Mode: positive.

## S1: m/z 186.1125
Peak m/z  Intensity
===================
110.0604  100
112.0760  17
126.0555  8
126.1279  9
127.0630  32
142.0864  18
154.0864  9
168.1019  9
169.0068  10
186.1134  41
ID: Composition C9H16NO3+; not identified further. Retention 2.9 min.
Assigned peaks: m/z 186.1134 precursor | m/z 168.1019 C9H14NO2+ | m/z 154.0864 C8H12NO2+ | m/z 142.0864 C7H12NO2+ | m/z 126.0555 C6H8NO2+ | m/z 112.0760 C6H10NO+ | m/z 110.0604 C6H8NO+

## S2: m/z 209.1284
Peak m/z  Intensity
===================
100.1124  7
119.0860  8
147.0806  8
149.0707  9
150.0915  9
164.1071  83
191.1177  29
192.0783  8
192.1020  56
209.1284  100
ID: Ion formula probably C11H17N2O2+. Retention 2.9 min.
Assigned peaks: m/z 209.1284 precursor | m/z 192.1020 C11H14NO2+ | m/z 191.1177 C11H15N2O+ | m/z 164.1071 C10H14NO+ | m/z 150.0915 C9H12NO+ | m/z 149.0707 C8H9N2O+ | m/z 147.0806 C10H11O+ | m/z 119.0860 C9H11+ | m/z 100.1124 C6H14N+

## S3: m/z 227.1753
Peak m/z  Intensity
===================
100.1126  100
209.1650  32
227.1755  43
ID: Composition C12H23N2O2+; not identified further. Retention 3.0 min.
Assigned peaks: m/z 227.1755 precursor | m/z 209.1650 C12H21N2O+ | m/z 100.1126 C6H14N+

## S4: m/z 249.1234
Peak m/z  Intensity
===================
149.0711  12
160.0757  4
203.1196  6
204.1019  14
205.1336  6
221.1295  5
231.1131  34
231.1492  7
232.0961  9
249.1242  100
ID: Composition C13H17N2O3+; not identified further. Retention 3.1 min.
Assigned peaks: m/z 249.1242 precursor | m/z 231.1131 C13H15N2O2+ | m/z 221.1295 C12H17N2O2+ | m/z 205.1336 C12H17N2O+ | m/z 204.1019 C12H14NO2+ | m/z 160.0757 C10H10NO+ | m/z 149.0711 C8H9N2O+

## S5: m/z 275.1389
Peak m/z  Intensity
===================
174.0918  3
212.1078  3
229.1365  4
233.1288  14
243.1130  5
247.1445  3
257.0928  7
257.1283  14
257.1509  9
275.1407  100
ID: Composition C15H19N2O3+; not identified further. Retention 3.1 min.
Assigned peaks: m/z 275.1407 precursor | m/z 247.1445 C14H19N2O2+ | m/z 243.1130 C14H15N2O2+ | m/z 233.1288 C13H17N2O2+ | m/z 212.1078 C14H14NO+ | m/z 174.0918 C11H12NO+

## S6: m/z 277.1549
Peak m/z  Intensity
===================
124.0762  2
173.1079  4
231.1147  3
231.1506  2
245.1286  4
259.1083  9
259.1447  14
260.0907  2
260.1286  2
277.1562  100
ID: Composition C15H21N2O3+; not identified further. Retention 3.1 min.
Assigned peaks: m/z 277.1562 precursor | m/z 260.1286 C15H18NO3+ | m/z 259.1447 C15H19N2O2+ | m/z 245.1286 C14H17N2O2+ | m/z 231.1506 C14H19N2O+ | m/z 173.1079 C11H13N2+ | m/z 124.0762 C7H10NO+

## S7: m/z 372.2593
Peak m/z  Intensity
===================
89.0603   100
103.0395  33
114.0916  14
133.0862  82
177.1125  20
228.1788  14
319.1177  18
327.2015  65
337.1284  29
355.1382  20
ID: Ion C16H38NO8+, likely [M+NH4]+ of C16H34O8; structure open. Likely class: Organooxygen compounds. Retention 3.3 min.
Possible structures for C16H34O8 [M+NH4]+ (probability): 0.20 CCOCCOCCOCCOCCOCCOCCOCCO | 0.80 not listed
Assigned peaks: m/z 327.2015 C14H31O8+ | m/z 177.1125 C8H17O4+ | m/z 103.0395 C4H7O3+ | m/z 89.0603 C4H9O2+

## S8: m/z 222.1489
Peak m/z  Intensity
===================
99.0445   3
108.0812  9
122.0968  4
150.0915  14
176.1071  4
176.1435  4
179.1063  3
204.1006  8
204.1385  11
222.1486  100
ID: Composition C13H20NO2+; not identified further. Retention 3.3 min.
Assigned peaks: m/z 222.1486 precursor | m/z 204.1385 C13H18NO+ | m/z 179.1063 C11H15O2+ | m/z 176.1435 C12H18N+ | m/z 176.1071 C11H14NO+ | m/z 150.0915 C9H12NO+ | m/z 122.0968 C8H12N+ | m/z 108.0812 C7H10N+ | m/z 99.0445 C5H7O2+

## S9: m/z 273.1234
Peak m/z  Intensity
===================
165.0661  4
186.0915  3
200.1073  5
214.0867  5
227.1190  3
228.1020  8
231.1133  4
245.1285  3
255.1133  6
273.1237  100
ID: Composition C15H17N2O3+; not identified further. Retention 3.3 min.
Assigned peaks: m/z 273.1237 precursor | m/z 255.1133 C15H15N2O2+ | m/z 245.1285 C14H17N2O2+ | m/z 231.1133 C13H15N2O2+ | m/z 228.1020 C14H14NO2+ | m/z 227.1190 C14H15N2O+ | m/z 214.0867 C13H12NO2+ | m/z 200.1073 C13H14NO+ | m/z 186.0915 C12H12NO+ | m/z 165.0661 C8H9N2O2+

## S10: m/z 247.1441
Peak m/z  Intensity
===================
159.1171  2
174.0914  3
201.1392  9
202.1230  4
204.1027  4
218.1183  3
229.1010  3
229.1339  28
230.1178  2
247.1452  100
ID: Composition C14H19N2O2+; not identified further. Retention 3.3 min.
Assigned peaks: m/z 247.1452 precursor | m/z 230.1178 C14H16NO2+ | m/z 229.1339 C14H17N2O+ | m/z 218.1183 C13H16NO2+ | m/z 204.1027 C12H14NO2+ | m/z 202.1230 C13H16NO+ | m/z 201.1392 C13H17N2+ | m/z 174.0914 C11H12NO+ | m/z 159.1171 C12H15+

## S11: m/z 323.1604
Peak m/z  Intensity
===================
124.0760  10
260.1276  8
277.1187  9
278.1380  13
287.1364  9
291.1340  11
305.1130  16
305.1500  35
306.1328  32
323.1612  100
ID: Composition C16H23N2O5+; not identified further. Retention 3.4 min.
Assigned peaks: m/z 323.1612 precursor | m/z 305.1500 C16H21N2O4+ | m/z 291.1340 C15H19N2O4+ | m/z 277.1187 C14H17N2O4+ | m/z 124.0760 C7H10NO+

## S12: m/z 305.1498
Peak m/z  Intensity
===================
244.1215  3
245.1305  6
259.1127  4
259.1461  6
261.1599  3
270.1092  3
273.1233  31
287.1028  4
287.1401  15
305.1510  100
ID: Composition C16H21N2O4+; not identified further. Retention 3.4 min.
Assigned peaks: m/z 305.1510 precursor | m/z 287.1401 C16H19N2O3+ | m/z 273.1233 C15H17N2O3+ | m/z 261.1599 C15H21N2O2+

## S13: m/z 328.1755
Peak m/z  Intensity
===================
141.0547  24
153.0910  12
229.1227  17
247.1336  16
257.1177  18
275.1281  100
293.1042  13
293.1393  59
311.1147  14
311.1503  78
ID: Ion C16H26NO6+, likely [M+NH4]+ of C16H22O6; structure open. Retention 3.4 min.
Assigned peaks: m/z 311.1503 C16H23O6+ | m/z 293.1393 C16H21O5+ | m/z 275.1281 C16H19O4+ | m/z 257.1177 C16H17O3+ | m/z 247.1336 C15H19O3+ | m/z 229.1227 C15H17O2+ | m/z 153.0910 C9H13O2+ | m/z 141.0547 C7H9O3+

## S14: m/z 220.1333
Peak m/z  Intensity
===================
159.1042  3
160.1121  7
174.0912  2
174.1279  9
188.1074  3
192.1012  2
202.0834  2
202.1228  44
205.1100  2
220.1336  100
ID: Composition C13H18NO2+; not identified further. Retention 3.5 min.
Assigned peaks: m/z 220.1336 precursor | m/z 202.1228 C13H16NO+ | m/z 188.1074 C12H14NO+ | m/z 174.1279 C12H16N+ | m/z 174.0912 C11H12NO+ | m/z 160.1121 C11H14N+

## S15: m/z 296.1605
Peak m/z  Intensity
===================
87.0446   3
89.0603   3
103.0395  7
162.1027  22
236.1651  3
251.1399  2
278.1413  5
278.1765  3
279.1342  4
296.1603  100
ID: Ion formula probably C14H22N3O4+. Retention 3.6 min.
Assigned peaks: m/z 296.1603 precursor | m/z 279.1342 C14H19N2O4+ | m/z 251.1399 C13H19N2O3+ | m/z 162.1027 C9H12N3+ | m/z 103.0395 C4H7O3+ | m/z 87.0446 C4H7O2+

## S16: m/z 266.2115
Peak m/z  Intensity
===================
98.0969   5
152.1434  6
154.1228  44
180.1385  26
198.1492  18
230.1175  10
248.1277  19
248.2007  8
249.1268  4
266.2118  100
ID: Composition C16H28NO2+; not identified further. Retention 3.6 min.
Assigned peaks: m/z 266.2118 precursor | m/z 198.1492 C11H20NO2+ | m/z 180.1385 C11H18NO+ | m/z 154.1228 C9H16NO+ | m/z 152.1434 C10H18N+ | m/z 98.0969 C6H12N+

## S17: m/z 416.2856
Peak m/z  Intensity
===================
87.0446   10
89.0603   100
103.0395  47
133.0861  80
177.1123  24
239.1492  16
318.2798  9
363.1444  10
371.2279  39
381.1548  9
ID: Ion C18H42NO9+, likely [M+NH4]+ of C18H38O9; structure open. Likely class: Organooxygen compounds. Retention 3.6 min.
Assigned peaks: m/z 371.2279 C16H35O9+ | m/z 239.1492 C10H23O6+ | m/z 177.1123 C8H17O4+ | m/z 103.0395 C4H7O3+ | m/z 89.0603 C4H9O2+ | m/z 87.0446 C4H7O2+

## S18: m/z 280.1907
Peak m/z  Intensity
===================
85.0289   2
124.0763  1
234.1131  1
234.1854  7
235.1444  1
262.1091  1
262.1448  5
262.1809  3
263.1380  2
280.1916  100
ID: Composition C16H26NO3+; not identified further. Retention 3.7 min.
Assigned peaks: m/z 280.1916 precursor | m/z 262.1809 C16H24NO2+ | m/z 234.1854 C15H24NO+ | m/z 124.0763 C7H10NO+ | m/z 85.0289 C4H5O2+

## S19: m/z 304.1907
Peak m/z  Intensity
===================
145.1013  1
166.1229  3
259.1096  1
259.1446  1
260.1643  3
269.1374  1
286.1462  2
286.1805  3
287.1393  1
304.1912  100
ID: Composition C18H26NO3+; not identified further. Retention 3.7 min.
Assigned peaks: m/z 304.1912 precursor | m/z 286.1805 C18H24NO2+ | m/z 166.1229 C10H16NO+

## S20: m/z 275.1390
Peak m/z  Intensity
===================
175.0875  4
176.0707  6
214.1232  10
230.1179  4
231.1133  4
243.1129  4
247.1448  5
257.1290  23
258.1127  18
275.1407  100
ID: Composition C15H19N2O3+; not identified further. Retention 3.7 min.
Assigned peaks: m/z 275.1407 precursor | m/z 258.1127 C15H16NO3+ | m/z 257.1290 C15H17N2O2+ | m/z 247.1448 C14H19N2O2+ | m/z 243.1129 C14H15N2O2+ | m/z 231.1133 C13H15N2O2+ | m/z 230.1179 C14H16NO2+ | m/z 214.1232 C14H16NO+ | m/z 176.0707 C10H10NO2+ | m/z 175.0875 C10H11N2O+

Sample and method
Source given for the study: environmental samples
Acquired on: Q Exactive
Material: seawater dissolved organic matter
Extract: solid-phase extraction, PPL cartridge
Setting: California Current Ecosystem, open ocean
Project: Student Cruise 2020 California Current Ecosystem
